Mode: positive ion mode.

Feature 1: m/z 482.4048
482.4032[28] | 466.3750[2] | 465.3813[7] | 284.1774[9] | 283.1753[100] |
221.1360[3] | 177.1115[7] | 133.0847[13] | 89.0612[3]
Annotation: C25H56NO7+; most likely C25H52O7 as [M+NH4]+. No structure assigned. Likely class: Organooxygen compounds. Observed at 413 s.
Annotated peaks: 482.4032 = precursor; 465.3813 = C25H53O7+ (loss of NH3); 283.1753 = C12H27O7+
Possible structures for C25H52O7 [M+NH4]+ (probability): CCCCCCCCCCCCCOCCOCCOCCOCCOCCOCCO: 0.30; CCCCCCCCCCCC(C)OCCOCCOCCOCCOCCOCCO (in silico): 0.06; CCCCCCC(CCCCC)COCCOCCOCCOCCOCCOCCO: 0.03; something else: 0.61

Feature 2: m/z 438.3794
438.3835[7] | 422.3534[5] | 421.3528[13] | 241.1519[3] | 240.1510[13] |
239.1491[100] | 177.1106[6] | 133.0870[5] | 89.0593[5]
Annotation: C23H52NO6+; most likely C23H48O6 as [M+NH4]+. No structure assigned. Likely class: Organooxygen compounds. Observed at 415 s.
Annotated peaks: 438.3835 = precursor; 421.3528 = C23H49O6+ (loss of NH3); 239.1491 = C10H23O6+
Possible structures for C23H48O6 [M+NH4]+ (probability): 2-[2-[2-[2-(2-tridecoxyethoxy)ethoxy]ethoxy]ethoxy]ethanol, CCCCCCCCCCCCCOCCOCCOCCOCCOCCO: 0.16; CCCCCCCCCCCC(C)OCCOCCOCCOCCOCCO (in silico): 0.12; something else: 0.72

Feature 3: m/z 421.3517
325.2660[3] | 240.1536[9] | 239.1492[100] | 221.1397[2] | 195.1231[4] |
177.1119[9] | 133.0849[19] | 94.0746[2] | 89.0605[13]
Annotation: C23H49O6+; most likely C23H48O6 as [M+H]+. No structure assigned. Likely class: Organooxygen compounds. Observed at 415 s.
Annotated peaks: 239.1492 = C10H23O6+; 195.1231 = C8H19O5+
Possible structures for C23H48O6 [M+H]+ (probability): 2-[2-[2-[2-(2-tridecoxyethoxy)ethoxy]ethoxy]ethoxy]ethanol, CCCCCCCCCCCCCOCCOCCOCCOCCOCCO: 0.46; CC(C)CC(C)CC(C)CC(C)COCCOCCOCCOCCOCCO: 0.04; CC(C)CC(C)CCCC(C)CCOCCOCCOCCOCCOCCO: 0.03; something else: 0.47

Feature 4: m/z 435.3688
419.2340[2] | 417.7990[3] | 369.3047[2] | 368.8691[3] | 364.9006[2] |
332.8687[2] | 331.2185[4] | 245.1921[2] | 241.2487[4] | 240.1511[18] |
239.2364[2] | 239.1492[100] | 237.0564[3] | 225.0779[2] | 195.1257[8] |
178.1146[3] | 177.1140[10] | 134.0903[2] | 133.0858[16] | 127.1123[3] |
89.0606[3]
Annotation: C24H51O6+; most likely C24H50O6 as [M+H]+. No structure assigned. Likely class: Organooxygen compounds. Observed at 436 s.
Annotated peaks: 239.1492 = C10H23O6+
Possible structures for C24H50O6 [M+H]+ (probability): CCCCCCCCCCCCCCOCCOCCOCCOCCOCCO: 0.51; something else: 0.49

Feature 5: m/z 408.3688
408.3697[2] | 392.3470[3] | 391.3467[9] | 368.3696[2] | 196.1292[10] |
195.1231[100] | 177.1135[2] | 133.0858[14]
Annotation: C22H50NO5+; most likely C22H46O5 as [M+NH4]+. No structure assigned. Likely class: Organooxygen compounds. Observed at 436 s.
Annotated peaks: 408.3697 = precursor; 391.3467 = C22H47O5+ (loss of NH3); 195.1231 = C8H19O5+
Possible structures for C22H46O5 [M+NH4]+ (probability): 2-[2-[2-(2-tetradecoxyethoxy)ethoxy]ethoxy]ethanol, CCCCCCCCCCCCCCOCCOCCOCCOCCO: 0.50; something else: 0.50

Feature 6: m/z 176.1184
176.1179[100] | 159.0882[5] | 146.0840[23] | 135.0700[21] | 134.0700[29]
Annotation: C10H14N3+; most likely C10H13N3 as [M+H]+. No structure assigned. Observed at 597 s.
Annotated peaks: 176.1179 = precursor; 134.0700 = C7H8N3+ (loss of C3H6)

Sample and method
Sample origin: Homo sapiens
MS platform: maXis
Study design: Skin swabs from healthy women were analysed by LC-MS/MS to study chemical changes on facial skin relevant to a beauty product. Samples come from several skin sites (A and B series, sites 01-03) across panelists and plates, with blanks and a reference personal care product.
Material: facial skin swab
Extract: ethanol-water 1:1
Method: C18 reverse phase, ESI positive, maXis
Clinical group: healthy
Data set: Shiseido skin samples
